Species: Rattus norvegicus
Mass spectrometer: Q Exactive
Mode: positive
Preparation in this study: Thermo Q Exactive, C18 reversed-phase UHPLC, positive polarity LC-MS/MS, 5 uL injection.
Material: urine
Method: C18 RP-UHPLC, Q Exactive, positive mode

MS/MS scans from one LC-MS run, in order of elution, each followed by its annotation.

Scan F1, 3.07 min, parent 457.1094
61.040(46) 126.021(51) 138.028(43) 181.011(45)(C6H6NaO5+) 199.022(102)(C6H8NaO6+) 207.139(45)(C13H19O2+) 256.064(88) 281.078(697)(C15H14NaO4+) 282.081(99) 453.382(63) 457.111(999)(C21H22NaO10+ precursor)
Likely formula C21H22O10 ([M+Na]+, ion C21H22NaO10+).

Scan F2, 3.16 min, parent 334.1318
67.055(34) 71.086(32) 76.022(89)(C2H6NS+) 79.054(44)(C6H7+) 93.070(53)(C7H9+) 97.029(29) 99.044(105)(C5H7O2+) 99.080(30) 107.049(30) 107.086(230)(C8H11+) 111.044(41)(C6H7O2+) 117.070(71)(C9H9+) 118.032(101)(C4H8NOS+) 122.027(999)(C3H8NO2S+) 123.031(38) 125.096(35) 130.050(29) 132.011(44)(C4H6NO2S+) 135.080(278)(C9H11O+) 136.084(31) 146.027(113)(C5H8NO2S+) 148.043(27) 153.091(306)(C9H13O2+) 154.095(32) 164.038(892)(C5H10NO3S+) 165.041(45) 171.102(48)(C9H15O3+) 184.990(63) 214.017(30) 228.105(79)(C11H18NO2S+) 256.064(530)(C11H14NO4S+ (C3H10O2 lost)) 257.066(101) 258.060(40) 274.110(246)(C12H20NO4S+ (C2H4O2 lost)) 275.113(44) 316.121(24)
Likely formula C14H23NO6S ([M+H]+, ion C14H24NO6S+).
Chance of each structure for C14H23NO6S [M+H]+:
  CC(=O)NC(CSC1CC(=O)OC1CCCCCO)C(=O)O 8%
  CCCCC(O)C1OC(=O)CC1SCC(NC(C)=O)C(=O)O (in silico) 3%
  none of these 89%

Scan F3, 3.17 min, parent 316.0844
95.049(12) 121.028(13) 139.039(50)(C7H7O3+) 149.035(81) 184.990(312)(C7H5O4S+) 185.993(24) 214.017(111)(C8H8NO4S+) 215.020(11) 228.033(13) 256.064(999)(C11H14NO4S+ (C2H4O2 lost)) 257.067(141)
Likely formula C13H17NO6S ([M+H]+, ion C13H18NO6S+).
Chance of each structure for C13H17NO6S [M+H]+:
  4-[(2-methoxy-2-oxoethyl)-propylsulfamoyl]benzoic acid, CCCN(CC(=O)OC)S(=O)(=O)c1ccc(C(=O)O)cc1 17%
  4-[2-carboxyethyl(propyl)sulfamoyl]benzoic acid, CCCN(CCC(=O)O)S(=O)(=O)c1ccc(C(=O)O)cc1 12%
  none of these 71%

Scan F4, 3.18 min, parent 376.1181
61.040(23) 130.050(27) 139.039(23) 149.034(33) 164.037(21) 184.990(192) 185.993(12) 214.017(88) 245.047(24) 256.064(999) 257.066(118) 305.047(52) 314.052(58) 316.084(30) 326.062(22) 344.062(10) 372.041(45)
Not annotated.

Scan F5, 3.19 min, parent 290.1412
61.040(46) 71.049(275)(C4H7O+) 76.022(116)(C2H6NS+) 77.006(30) 84.045(47)(C4H6NO+) 88.039(32) 94.032(34) 101.042(24) 109.101(38) 118.032(123)(C4H8NOS+) 122.027(999)(C3H8NO2S+) 123.030(35) 127.112(174)(C8H15O+) 128.115(11) 130.050(89)(C5H8NO3+) 146.027(112)(C5H8NO2S+) 162.037(244) 164.038(590)(C5H10NO3S+) 165.041(43) 184.115(42)(C10H18NS+) 190.090(44)(C8H16NO2S+)
Likely formula C13H23NO4S ([M+H]+, ion C13H24NO4S+).

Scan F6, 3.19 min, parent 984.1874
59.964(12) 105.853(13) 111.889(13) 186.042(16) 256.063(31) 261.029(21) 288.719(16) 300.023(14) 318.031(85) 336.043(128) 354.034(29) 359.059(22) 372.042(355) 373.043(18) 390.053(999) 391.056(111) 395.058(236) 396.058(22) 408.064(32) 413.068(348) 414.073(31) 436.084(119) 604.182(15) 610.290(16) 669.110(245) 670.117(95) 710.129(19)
Not annotated.

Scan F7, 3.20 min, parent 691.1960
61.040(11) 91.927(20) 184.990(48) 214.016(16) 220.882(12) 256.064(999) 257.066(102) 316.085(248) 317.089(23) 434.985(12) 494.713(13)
No confident match or formula.

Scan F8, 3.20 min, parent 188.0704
61.040(213) 64.016(27) 83.061(14) 104.045(28) 128.049(24) 146.060(999)(C9H8NO+ (C2H2O lost)) 147.064(86) 174.055(589)(C10H8NO2+ (CH2 lost)) 175.059(63) 188.071(684)(C11H10NO2+ precursor)
The ion is C11H10NO2+.

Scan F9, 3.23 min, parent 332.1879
70.065(93) 71.050(72)(C4H7O+) 81.070(206)(C6H9+) 83.086(63)(C6H11+) 91.928(59) 93.070(82)(C7H9+) 95.085(310)(C7H11+) 107.049(80)(C7H7O+) 107.086(83)(C8H11+) 109.102(70)(C8H13+) 111.080(58)(C7H11O+) 119.085(77)(C9H11+) 121.065(107)(C8H9O+) 122.027(536) 140.106(99) 143.052(84)(C7H11OS+) 149.132(240)(C11H17+) 159.117(95)(C12H15+) 164.038(574)(C5H10NO3S+) 173.132(372)(C13H17+) 173.863(56) 184.991(58) 191.143(232)(C13H19O+) 196.107(55) 201.127(245)(C14H17O+) 209.154(304)(C13H21O2+) 219.138(700)(C14H19O2+) 220.142(60) 237.148(652)(C14H21O3+ (C2H9NOS lost)) 238.151(67) 255.159(999)(C14H23O4+ (C2H7NS lost)) 256.064(474) 256.162(75) 271.874(65) 315.161(402)(C16H27O4S+ (NH3 lost)) 332.189(311)(C16H30NO4S+ precursor)
The ion is C16H30NO4S+.

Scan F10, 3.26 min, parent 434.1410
105.034(266)(C7H5O+) 106.032(13) 106.037(15) 148.079(22) 204.138(124)(C13H18NO+) 205.142(17) 226.053(24) 268.100(999)(C13H18NO3S+) 269.103(164) 286.110(13) 393.115(73)(C15H25N2O6S2+ (C2H3N lost)) 394.118(16)
The ion is C17H28N3O6S2+. This ion alone may not settle the call.

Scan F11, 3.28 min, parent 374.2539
60.081(128)(C3H10N+) 61.040(81) 61.978(55) 62.990(55) 78.054(60) 80.921(72) 83.060(73) 85.029(680)(C4H5O2+) 109.101(78)(C8H13+) 135.891(70) 138.078(65) 149.133(82)(C11H17+) 181.875(65) 231.159(431)(C12H23O4+) 278.888(91) 316.187(65) 374.255(999)(C19H36NO6+ precursor)
[M+H]+ of CAR 12:1;O2, C19H35NO6 (rule-based lipid annotation).

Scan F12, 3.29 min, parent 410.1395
58.066(21) 61.040(27) 72.081(381)(C4H10N+) 91.927(28) 100.112(208)(C6H14N+) 105.033(175)(C7H5O+) 184.007(112)(C7H6NO3S+) 194.938(26) 204.139(88)(C13H18NO+) 226.053(884)(C10H12NO3S+) 227.056(111) 268.100(999)(C13H18NO3S+) 269.104(124) 351.066(53)(C12H19N2O6S2+ (C3H9N lost)) 377.363(27) 393.115(586)(C15H25N2O6S2+ (NH3 lost)) 394.118(146)
Likely formula C15H24N2O6S2 ([M+NH4]+, ion C15H28N3O6S2+). Likely class: Benzene and substituted derivatives.
Chance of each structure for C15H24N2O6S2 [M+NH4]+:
  CCCN(CCC)S(=O)(=O)c1ccc(C(=O)NCCS(=O)(=O)O)cc1 (in silico) 20%
  none of these 80%

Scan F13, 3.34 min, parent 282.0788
56.050(12) 65.039(88)(C5H5+) 68.050(115)(C4H6N+) 69.034(27) 79.018(22) 82.065(329)(C5H8N+) 83.068(17) 93.034(12) 95.049(83)(C6H7O+) 96.081(111)(C6H10N+) 97.028(12) 97.089(451) 98.092(26) 112.076(41)(C6H10NO+) 121.028(95)(C7H5O2+) 139.039(380)(C7H7O3+) 140.042(39) 149.035(643) 150.038(48) 162.055(16) 168.995(114)(C7H5O3S+) 184.990(999)(C7H5O4S+ (C6H11N lost)) 185.993(86) 203.000(25) 226.017(31) 240.032(753)(C10H10NO4S+ (C3H6 lost)) 241.036(99) 282.079(912)(C13H16NO4S+ precursor)
The ion is C13H16NO4S+.

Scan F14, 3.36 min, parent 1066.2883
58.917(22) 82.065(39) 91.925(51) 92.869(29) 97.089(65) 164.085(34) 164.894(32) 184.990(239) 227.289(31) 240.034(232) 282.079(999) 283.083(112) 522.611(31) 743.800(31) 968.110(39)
Not annotated.

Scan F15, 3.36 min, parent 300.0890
56.050(451)(C3H6N+) 72.045(78)(C3H6NO+) 72.081(50)(C4H10N+) 73.053(85) 79.055(22) 81.070(59)(C6H9+) 83.061(31) 86.060(69)(C4H8NO+) 98.096(999)(C6H12N+) 99.044(21) 99.100(70) 114.091(143)(C6H12NO+) 115.099(245) 139.039(13) 149.035(45) 168.996(49)(C7H5O3S+) 184.991(28) 258.043(52)(C10H12NO5S+ (C3H6 lost)) 300.089(189)(C13H18NO5S+ precursor)
The ion is C13H18NO5S+. This ion alone may not settle the call.

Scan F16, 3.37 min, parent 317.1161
56.050(266)(C3H6N+) 70.066(10) 72.045(61)(C3H6NO+) 72.081(28) 73.052(76) 81.070(61)(C6H9+) 86.060(30) 98.096(999)(C6H12N+) 99.100(68) 114.091(202)(C6H12NO+) 115.099(279) 116.103(12) 122.027(11) 139.039(10) 149.035(13) 164.037(23) 168.996(42)(C7H5O3S+) 169.122(16) 184.990(35) 203.001(16) 243.137(12) 256.064(16) 258.042(94)(C10H12NO5S+ (C3H9N lost)) 298.108(11) 300.089(878)(C13H18NO5S+ (NH3 lost)) 301.093(134)
Likely formula C13H17NO5S ([M+NH4]+, ion C13H21N2O5S+).
Chance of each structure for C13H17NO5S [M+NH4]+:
  4-[2-oxopropyl(propyl)sulfamoyl]benzoic acid, CCCN(CC(C)=O)S(=O)(=O)c1ccc(C(=O)O)cc1 33%
  none of these 67%

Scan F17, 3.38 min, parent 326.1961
51.011(12) 60.081(25) 83.060(31) 85.029(999)(C4H5O2+) 86.032(29) 130.050(19) 165.092(137)(C10H13O2+) 183.102(767)(C10H15O3+) 184.105(94) 197.063(30) 267.123(278)(C14H19O5+ (C3H9N lost)) 268.126(35) 295.835(16) 326.196(576)(C17H28NO5+ precursor)
Lipid: CAR 10:3;O (C17H27NO5, [M+H]+). Only the carbons, unsaturation and extra oxygens of the chain are known.

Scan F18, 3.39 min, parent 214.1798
55.055(50)(C4H7+) 81.070(12) 84.081(135)(C5H10N+) 84.960(14) 86.097(14) 88.076(12) 91.926(24) 100.076(46)(C5H10NO+) 109.101(54)(C8H13+) 112.076(488)(C6H10NO+) 113.079(21) 113.964(18) 128.107(19) 133.101(54)(C10H13+ (C2H11NO2 lost)) 150.014(32) 151.112(31) 173.030(21) 196.170(999)(C12H22NO+ (H2O lost)) 197.173(147) 214.180(356)(C12H24NO2+ precursor)
Likely formula C12H23NO2 ([M+H]+, ion C12H24NO2+).
